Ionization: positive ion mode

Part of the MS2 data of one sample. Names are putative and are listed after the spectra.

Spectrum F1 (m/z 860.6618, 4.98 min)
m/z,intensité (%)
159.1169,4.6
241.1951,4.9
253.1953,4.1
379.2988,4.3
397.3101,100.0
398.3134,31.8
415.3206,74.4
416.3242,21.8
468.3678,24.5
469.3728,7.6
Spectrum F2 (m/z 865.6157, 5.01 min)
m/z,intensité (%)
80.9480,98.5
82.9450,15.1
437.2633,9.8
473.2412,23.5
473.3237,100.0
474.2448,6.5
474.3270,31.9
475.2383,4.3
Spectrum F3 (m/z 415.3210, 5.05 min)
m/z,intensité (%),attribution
76.0396,8.5,
81.0701,6.9,C6H9+
95.0857,5.5,C7H11+
107.0858,7.0,C8H11+
119.0858,100.0,C9H11+
120.0892,10.4,
121.1015,4.1,C9H13+
135.0808,5.5,C9H11O+
135.1172,4.4,C10H15+
397.3104,14.0,C27H41O2+
398.3131,4.6,
Spectrum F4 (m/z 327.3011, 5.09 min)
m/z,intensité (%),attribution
57.0704,4.8,C4H9+
69.0702,6.6,C5H9+
86.0965,34.3,C5H12N+
93.0700,5.4,C7H9+
95.0856,5.8,C7H11+
98.9843,6.8,
109.1014,6.3,C8H13+
128.1074,39.6,C7H14NO+
135.1172,4.3,C10H15+
145.1339,100.0,C7H17N2O+
146.1372,5.7,
268.2640,4.3,C17H34NO+
285.2902,8.0,C17H37N2O+
327.3008,29.4,C19H39N2O2+ (precursor)
Spectrum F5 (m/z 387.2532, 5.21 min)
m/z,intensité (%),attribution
81.0701,6.7,
95.0856,9.9,C7H11+
97.0649,55.9,C6H9O+
111.0805,7.6,C7H11O+
123.0806,100.0,C8H11O+
124.0841,8.9,
137.0967,13.2,C9H13O+
145.1015,9.0,C11H13+
147.1171,6.5,C11H15+
159.1171,6.4,C12H15+
171.1172,10.0,C13H15+
173.1330,11.5,C13H17+
175.1483,16.6,C13H19+
187.1485,6.6,C14H19+
205.1590,6.7,C14H21O+
214.1358,7.6,
267.2106,16.2,C20H27+
285.2214,36.5,C20H29O+
309.2212,12.1,C22H29O+
327.2319,46.3,C22H31O2+
328.2350,12.6,
387.2534,19.4,C24H35O4+ (precursor)
Spectrum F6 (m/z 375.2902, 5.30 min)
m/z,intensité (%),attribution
69.0702,5.1,C5H9+
90.9768,18.1,
95.0857,8.6,C7H11+
107.0859,6.5,C8H11+
107.1414,4.4,
109.1016,7.0,C8H13+
123.0446,10.2,C7H7O2+
123.1172,5.4,C9H15+
135.1171,4.8,C10H15+
136.8260,4.1,
149.0963,100.0,C10H13O+
150.1001,17.9,
189.1281,15.8,C13H17O+
191.1286,4.1,
277.2167,10.0,C18H29O2+
311.0069,4.5,
357.2786,11.3,C24H37O2+
Spectrum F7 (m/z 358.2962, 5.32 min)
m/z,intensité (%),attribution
57.0705,5.6,C4H9+
67.0545,7.6,C5H7+
69.0702,8.1,C5H9+
76.0396,100.0,C2H6NO2+
79.0545,5.2,C6H7+
81.0701,19.5,C6H9+
83.0857,9.4,C6H11+
93.0701,4.8,C7H9+
95.0857,24.3,C7H11+
97.1013,7.5,C7H13+
106.0501,8.1,C3H8NO3+
107.0857,9.3,C8H11+
109.1014,8.6,C8H13+
121.1013,16.2,C9H13+
123.1170,5.1,C9H15+
135.1173,14.0,C10H15+
149.1326,7.6,C11H17+
163.1480,4.5,C12H19+
265.2531,8.0,C18H33O+
317.2062,15.3,
323.2589,4.4,C20H35O3+
340.2853,20.6,C20H38NO3+
Spectrum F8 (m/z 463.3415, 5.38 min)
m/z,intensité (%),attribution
67.0546,14.9,C5H7+
69.0702,35.3,C5H9+
81.0701,19.5,C6H9+
83.0856,12.4,C6H11+
93.0699,18.5,C7H9+
95.0856,23.3,C7H11+
97.0650,14.6,C6H9O+
107.0856,16.9,C8H11+
109.1015,12.8,C8H13+
117.0698,9.5,C9H9+
121.1015,18.3,C9H13+
123.0807,11.4,C8H11O+
135.0808,9.0,C9H11O+
135.1171,16.2,C10H15+
139.1120,16.8,C9H15O+
149.0963,37.0,C10H13O+
159.1172,13.2,C12H15+
161.1323,10.0,C12H17+
165.0911,100.0,C10H13O2+
166.0946,17.6,
177.1274,9.1,C12H17O+
189.1277,29.7,C13H17O+
Spectrum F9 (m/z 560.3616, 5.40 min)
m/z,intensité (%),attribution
123.1170,4.2,C9H15+
165.0912,100.0,C10H13O2+
166.0946,11.1,
245.0479,21.4,C10H13O5S+
Spectrum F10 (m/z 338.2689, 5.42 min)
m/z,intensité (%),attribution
67.0546,17.2,C5H7+
81.0700,99.2,C6H9+
93.0699,41.4,C7H9+
95.0856,100.0,C7H11+
105.0700,38.1,C8H9+
107.0856,42.9,C8H11+
109.1013,29.3,C8H13+
119.0858,59.2,C9H11+
121.1014,75.5,C9H13+
123.1170,22.8,C9H15+
133.1015,53.8,C10H13+
135.1172,36.3,C10H15+
145.1015,18.6,C11H13+
147.1169,34.2,C11H15+
149.1327,20.5,C11H17+
159.1168,18.5,C12H15+
161.1325,58.4,C12H17+
175.1485,15.6,C13H19+
189.1642,52.0,C14H21+
193.1226,15.1,C12H17O2+
229.1950,43.8,C17H25+
303.2313,18.9,C20H31O2+
Spectrum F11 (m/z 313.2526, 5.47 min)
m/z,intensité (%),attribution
81.0700,35.4,C6H9+
90.9766,22.2,
95.0855,34.3,C7H11+
99.0804,19.1,C6H11O+
107.0857,18.4,C8H11+
109.1014,36.7,C8H13+
111.0807,30.4,C7H11O+
119.0859,22.4,C9H11+
121.1015,22.7,C9H13+
123.1170,31.1,C9H15+
135.1171,19.7,C10H15+
145.1016,14.9,C11H13+
147.1172,27.5,C11H15+
149.1328,18.7,C11H17+
161.1324,37.1,C12H17+
173.1328,17.0,C13H17+
203.1436,35.4,C14H19O+
269.2269,16.6,C20H29+
271.2418,15.4,C20H31+
295.2420,68.7,C22H31+
296.2461,24.3,
313.2526,100.0,C22H33O+ (precursor)
Spectrum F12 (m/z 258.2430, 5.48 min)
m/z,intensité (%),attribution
57.0703,7.2,C4H9+
58.0657,9.2,C3H8N+
59.0623,4.9,
62.9820,6.3,
68.0094,6.0,
72.0447,9.8,C3H6NO+
95.0857,7.0,C7H11+
109.1015,8.9,C8H13+
111.0806,5.6,C7H11O+
133.1016,10.8,C10H13+
190.8446,6.4,
230.2481,100.0,C14H32NO+
231.2512,11.5,
240.2324,28.3,C15H30NO+
258.2429,57.6,C15H32NO2+ (precursor)
Spectrum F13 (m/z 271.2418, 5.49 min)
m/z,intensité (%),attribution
69.0702,11.8,C5H9+
81.0701,29.0,C6H9+
83.0856,8.6,C6H11+
90.9766,20.8,
95.0856,39.3,C7H11+
105.0701,13.6,C8H9+
107.0856,19.9,C8H11+
109.1014,27.5,C8H13+
119.0859,18.6,C9H11+
121.1014,26.3,C9H13+
123.1171,12.2,C9H15+
133.1014,12.6,C10H13+
135.1172,16.2,C10H15+
147.1171,13.5,C11H15+
149.1327,18.3,C11H17+
159.1169,14.2,C12H15+
161.1325,23.3,C12H17+
163.1480,17.3,C12H19+
175.1484,17.9,C13H19+
201.1638,12.1,C15H21+
215.1796,21.7,C16H23+
271.2419,100.0,C20H31+ (precursor)
Spectrum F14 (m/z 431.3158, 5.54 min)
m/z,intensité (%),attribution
85.0649,11.4,C5H9O+
90.9766,9.0,
107.0856,7.6,C8H11+
109.1013,9.4,C8H13+
113.0598,8.5,C6H9O2+
121.1014,12.8,C9H13+
133.1015,7.8,C10H13+
145.1015,7.5,C11H13+
147.1171,12.8,C11H15+
157.1012,20.4,C12H13+
159.1169,11.5,C12H15+
175.1119,7.3,C12H15O+
253.1951,47.5,C19H25+
254.1985,13.1,
255.2111,7.8,C19H27+
271.2057,100.0,C19H27O+
272.2090,23.1,
273.2219,9.2,C19H29O+
355.2633,7.4,C24H35O2+
413.3050,24.0,C27H41O3+
414.3082,8.2,
431.3156,7.0,C27H43O4+ (precursor)
Spectrum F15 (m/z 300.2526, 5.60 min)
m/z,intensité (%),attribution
55.0547,11.4,C4H7+
57.0704,13.9,C4H9+
67.0546,7.9,C5H7+
69.0702,11.8,C5H9+
71.0860,10.7,C5H11+
72.0811,100.0,C4H10N+
81.0701,10.4,C6H9+
83.0857,13.1,C6H11+
85.1012,8.9,C6H13+
89.0597,19.4,
91.8889,11.0,
95.0857,21.2,C7H11+
97.1013,11.9,C7H13+
107.0854,9.5,C8H11+
109.1013,12.5,C8H13+
111.1169,8.9,C8H15+
118.0865,94.8,C5H12NO2+
121.1012,10.4,C9H13+
133.0862,13.2,
213.2187,8.0,
283.2416,14.3,
298.1402,7.3,
Spectrum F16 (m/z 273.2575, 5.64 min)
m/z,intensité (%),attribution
67.0546,17.6,C5H7+
69.0702,29.9,C5H9+
81.0701,79.3,C6H9+
83.0857,22.4,C6H11+
90.9767,21.0,
93.0700,35.4,C7H9+
95.0856,100.0,C7H11+
97.1012,17.1,C7H13+
107.0857,56.8,C8H11+
109.1014,86.8,C8H13+
121.1014,60.1,C9H13+
123.1170,41.5,C9H15+
135.1172,59.1,C10H15+
137.1329,14.9,C10H17+
147.1170,13.2,C11H15+
149.1327,76.1,C11H17+
163.1482,90.4,C12H19+
175.1484,11.8,C13H19+
177.1640,41.8,C13H21+
203.1797,24.2,C15H23+
217.1953,17.7,C16H25+
273.2577,90.8,C20H33+ (precursor)
Spectrum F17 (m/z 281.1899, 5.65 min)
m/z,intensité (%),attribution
57.0704,6.7,C4H9+
69.0702,14.3,C5H9+
81.0701,9.4,C6H9+
83.0857,11.0,C6H11+
91.0543,6.4,C7H7+
95.0856,12.8,C7H11+
97.1013,9.8,C7H13+
105.0701,22.7,C8H9+
107.0856,6.7,C8H11+
109.1014,9.3,C8H13+
119.0857,10.6,C9H11+
121.0650,6.4,C8H9O+
121.1015,6.2,C9H13+
133.0651,11.6,C9H9O+
133.1015,6.5,C10H13+
147.0805,7.2,C10H11O+
147.1171,77.3,C11H15+
148.1206,8.7,
173.0963,33.7,C12H13O+
263.1799,6.2,C20H23+
263.2369,6.5,
281.1901,100.0,C20H25O+ (precursor)
Spectrum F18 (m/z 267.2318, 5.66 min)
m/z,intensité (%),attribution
55.0547,2.5,C4H7+
57.0703,3.6,C4H9+
67.0546,2.9,C5H7+
69.0702,8.9,C5H9+
71.0858,3.8,C5H11+
81.0701,5.6,C6H9+
83.0857,4.4,C6H11+
90.9766,6.7,
91.8893,3.8,
95.0854,6.0,C7H11+
97.1012,3.4,C7H13+
98.9843,9.3,
107.0855,3.3,C8H11+
109.1013,15.7,C8H13+
121.1013,3.8,C9H13+
123.0806,2.7,C8H11O+
123.1170,10.1,C9H15+
135.1173,2.7,C10H15+
137.1328,6.0,C10H17+
149.1326,4.5,C11H17+
184.1001,2.5,
267.2319,100.0,C17H31O2+ (precursor)
Spectrum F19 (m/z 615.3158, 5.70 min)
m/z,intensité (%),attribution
148.0735,31.3,C7H11NNaO+
202.0844,100.0,C10H13NNaO2+
203.0880,13.1,
311.1364,10.9,
315.1679,79.9,C16H24N2NaO3+
316.1715,16.3,
327.1686,33.3,C17H24N2NaO3+
328.1721,4.3,
Spectrum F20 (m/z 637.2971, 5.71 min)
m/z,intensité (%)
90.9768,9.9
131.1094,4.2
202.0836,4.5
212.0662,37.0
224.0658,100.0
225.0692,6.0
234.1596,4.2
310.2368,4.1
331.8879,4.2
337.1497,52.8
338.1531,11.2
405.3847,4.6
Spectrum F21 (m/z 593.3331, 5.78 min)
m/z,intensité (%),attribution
180.1021,66.7,C10H14NO2+
181.1055,8.0,
273.1597,4.7,C16H21N2O2+
301.1547,100.0,C17H21N2O3+
302.1582,21.0,
Spectrum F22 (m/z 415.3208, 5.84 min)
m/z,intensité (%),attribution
85.0650,11.8,C5H9O+
91.8881,8.6,
95.0857,8.9,C7H11+
105.0699,10.1,C8H9+
107.0859,9.0,C8H11+
109.1013,9.4,C8H13+
113.0600,8.4,C6H9O2+
119.0857,32.4,C9H11+
121.1015,8.0,C9H13+
123.1170,7.1,C9H15+
133.1016,8.0,C10H13+
147.1173,12.1,C11H15+
159.1169,9.5,C12H15+
161.1326,10.4,C12H17+
165.0913,11.1,C10H13O2+
255.2109,100.0,C19H27+
256.2144,20.5,
273.2215,76.5,C19H29O+
274.2250,18.1,
349.1748,7.4,
397.3107,14.5,C27H41O2+
415.3199,28.0,C27H43O3+ (precursor)
Spectrum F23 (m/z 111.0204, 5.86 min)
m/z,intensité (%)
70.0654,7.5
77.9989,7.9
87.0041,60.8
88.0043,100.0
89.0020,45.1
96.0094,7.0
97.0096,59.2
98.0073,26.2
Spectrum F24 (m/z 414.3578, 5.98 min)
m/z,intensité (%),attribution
86.0965,100.0,C5H12N+
87.0998,5.6,
132.1023,98.7,C6H14NO2+
133.1055,6.8,
346.2414,7.8,
350.3420,5.7,C23H44NO+
396.3473,10.5,C24H46NO3+
Spectrum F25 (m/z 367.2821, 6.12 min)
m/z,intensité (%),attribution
57.0704,12.5,C4H9+
69.0702,8.9,C5H9+
71.0859,7.1,C5H11+
81.0701,13.7,C6H9+
83.0858,6.5,C6H11+
88.1121,7.6,
90.9768,8.1,
93.0699,6.7,C7H9+
95.0856,13.5,C7H11+
97.1013,5.8,C7H13+
107.0858,6.2,C8H11+
109.1015,8.0,C8H13+
121.1016,9.2,C9H13+
135.1173,5.6,C10H15+
149.1331,6.9,C11H17+
163.1486,5.9,C12H19+
180.1755,5.9,
184.8900,5.8,
226.1802,6.1,
333.2794,11.4,
350.3421,7.1,
367.2819,100.0,C20H40NaO4+ (precursor)

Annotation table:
F1 (860.6618): Not annotated.
F2 (865.6157): Unassigned.
F3 (415.3210): Ion formula C27H43O3+; adduct and structure open.
F4 (327.3011): Ion C19H39N2O2+, likely [M+H]+ of C19H38N2O2; structure open. Class: Carboximidic acids and derivatives.
Structure candidates for C19H38N2O2 [M+H]+, most likely first: CCCCCCCCCCCC(=O)NCCCCCNC(C)=O (in silico) 0.20 | none of these 0.80
F5 (387.2532): Level 2: Medroxyprogesterone acetate | C24H34O4 | [M+H]+ | CC(=O)OC1(C(C)=O)CCC2C3CC(C)C4=CC(=O)CCC4(C)C3CCC21C The isomer CC(=O)OC1(C(C)=O)CCC2C3CC(C)=C4CC(=O)CCC4(C)C3CCC21C fits about as well.
F6 (375.2902): Best ion formula, uncertain: C24H39O3+.
F7 (358.2962): Ion formula C20H40NO4+; adduct and structure open.
F8 (463.3415): Best ion formula, uncertain: C28H47O5+.
F9 (560.3616): Ion C29H54NO7S+, likely [M+NH4]+ of C29H50O7S; structure open. Class: Prenol lipids.
F10 (338.2689): Ion formula C20H36NO3+; adduct and structure open.
F11 (313.2526): Ion formula C22H33O+; adduct and structure open.
F12 (258.2430): Ion C15H32NO2+, likely [M+H]+ of C15H31NO2; structure open.
Structure candidates for C15H31NO2 [M+H]+, most likely first: CCCCCCCCCCCCN(C=O)CCO (in silico) 0.20 | none of these 0.80
F13 (271.2418): Ion formula C20H31+; adduct and structure open.
F14 (431.3158): Ion formula C27H43O4+; adduct and structure open. Class: Steroids and steroid derivatives.
F15 (300.2526): Ion C17H34NO3+, likely [M+H]+ of C17H33NO3; structure open.
Structure candidates for C17H33NO3 [M+H]+, most likely first: 2-(dodecanoylamino)pentanoic acid, CCCCCCCCCCCC(=O)NC(CCC)C(=O)O 0.23 | Val-C12:0, CCCCCCCCCCCC(=O)NC(C(=O)O)C(C)C 0.13 | none of these 0.64
F16 (273.2575): Ion formula C20H33+; adduct and structure open.
F17 (281.1899): Ion formula C20H25O+; adduct and structure open.
F18 (267.2318): Ion formula C17H31O2+; adduct and structure open.
F19 (615.3158): Ion C33H44N4NaO6+, likely [M+Na]+ of C33H44N4O6; structure open.
Structure candidates for C33H44N4O6 [M+Na]+, most likely first: C=CC1=C(C)C(Cc2[nH]c(CC3=C(CCC(=O)O)C(C)C(=CC4NC(=O)C(C)C4CC)N3)c(CCC(=O)O)c2C)NC1=O 0.14 | none of these 0.86
F20 (637.2971): Unassigned.
F21 (593.3331): Ion formula C33H45N4O6+; adduct and structure open. Class: Tetrapyrroles and derivatives.
F22 (415.3208): Ion formula C27H43O3+; adduct and structure open.
F23 (111.0204): No annotation.
F24 (414.3578): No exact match. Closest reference: 3-hydroxyhexadecanoyl leucine, CCCCCCCCCCCCCC(O)CC(=O)NC(CC(C)C)C(=O)O ([M+H]+ 386.3265), shifted by +28.0313 (+C2H4). 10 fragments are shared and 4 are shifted. Formula C24H47NO4, [M+H]+. Suggests C2H4 more (chain two carbons longer, or two methyls).
F25 (367.2821): Ion C20H40NaO4+, likely [M+Na]+ of C20H40O4; structure open. This ion alone may not settle the call.
